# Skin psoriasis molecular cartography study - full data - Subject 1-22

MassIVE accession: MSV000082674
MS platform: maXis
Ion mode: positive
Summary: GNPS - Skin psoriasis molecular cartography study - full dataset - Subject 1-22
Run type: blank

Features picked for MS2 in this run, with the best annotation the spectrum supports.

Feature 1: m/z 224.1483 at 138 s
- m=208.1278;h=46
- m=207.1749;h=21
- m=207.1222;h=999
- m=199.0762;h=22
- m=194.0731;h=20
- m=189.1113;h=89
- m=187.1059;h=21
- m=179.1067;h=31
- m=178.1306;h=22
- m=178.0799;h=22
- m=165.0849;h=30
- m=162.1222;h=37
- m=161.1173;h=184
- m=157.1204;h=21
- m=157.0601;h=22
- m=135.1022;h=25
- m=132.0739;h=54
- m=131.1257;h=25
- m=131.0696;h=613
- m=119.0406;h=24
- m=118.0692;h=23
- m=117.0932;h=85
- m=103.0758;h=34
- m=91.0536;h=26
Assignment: Ion C9H22NO5+, likely [M+NH4]+ of C9H18O5; structure open.
Peaks: 207.1222 C9H19O5+ | 189.1113 C9H17O4+ | 161.1173 C8H17O3+ | 131.0696 C6H11O3+

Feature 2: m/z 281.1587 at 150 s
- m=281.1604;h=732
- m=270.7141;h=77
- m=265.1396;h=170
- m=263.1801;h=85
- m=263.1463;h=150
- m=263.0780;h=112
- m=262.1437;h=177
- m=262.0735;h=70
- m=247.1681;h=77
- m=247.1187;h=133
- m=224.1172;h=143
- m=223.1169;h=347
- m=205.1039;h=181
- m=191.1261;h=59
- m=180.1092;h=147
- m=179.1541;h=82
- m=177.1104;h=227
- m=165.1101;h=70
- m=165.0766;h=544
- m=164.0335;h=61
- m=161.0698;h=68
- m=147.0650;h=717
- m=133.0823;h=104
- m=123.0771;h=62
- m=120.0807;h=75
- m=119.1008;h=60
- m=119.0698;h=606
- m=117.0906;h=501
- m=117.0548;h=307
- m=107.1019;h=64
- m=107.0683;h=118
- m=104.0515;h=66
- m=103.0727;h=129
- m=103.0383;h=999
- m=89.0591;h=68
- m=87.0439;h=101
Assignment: Ion C12H25O7+, likely [M+H]+ of C12H24O7; structure open. Class: Carboxylic acids and derivatives.
Peaks: 281.1604 C12H25O7+ (precursor) | 247.1187 C11H19O6+ | 223.1169 C9H19O6+ | 191.1261 C9H19O4+ | 165.0766 C6H13O5+ | 147.0650 C6H11O4+ | 119.0698 C5H11O3+ | 117.0906 C6H13O2+ | 117.0548 C5H9O3+ | 103.0383 C4H7O3+ | 89.0591 C4H9O2+ | 87.0439 C4H7O2+

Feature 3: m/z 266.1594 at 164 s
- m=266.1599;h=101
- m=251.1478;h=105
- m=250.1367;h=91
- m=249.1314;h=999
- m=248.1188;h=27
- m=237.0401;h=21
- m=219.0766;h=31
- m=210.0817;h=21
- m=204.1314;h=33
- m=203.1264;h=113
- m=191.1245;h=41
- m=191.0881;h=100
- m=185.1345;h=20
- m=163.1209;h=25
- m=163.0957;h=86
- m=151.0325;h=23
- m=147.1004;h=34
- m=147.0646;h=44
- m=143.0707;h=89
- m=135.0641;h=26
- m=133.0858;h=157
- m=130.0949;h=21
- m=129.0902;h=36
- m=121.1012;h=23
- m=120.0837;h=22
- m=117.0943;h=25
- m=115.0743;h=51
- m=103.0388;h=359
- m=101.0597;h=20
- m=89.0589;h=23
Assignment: The ion is best explained as C11H24NO6+.
Peaks: 266.1599 C11H24NO6+ (precursor) | 249.1314 C11H21O6+ | 203.1264 C10H19O4+ | 163.0957 C7H15O4+ | 147.0646 C6H11O4+ | 143.0707 C7H11O3+ | 133.0858 C6H13O3+ | 115.0743 C6H11O2+ | 103.0388 C4H7O3+
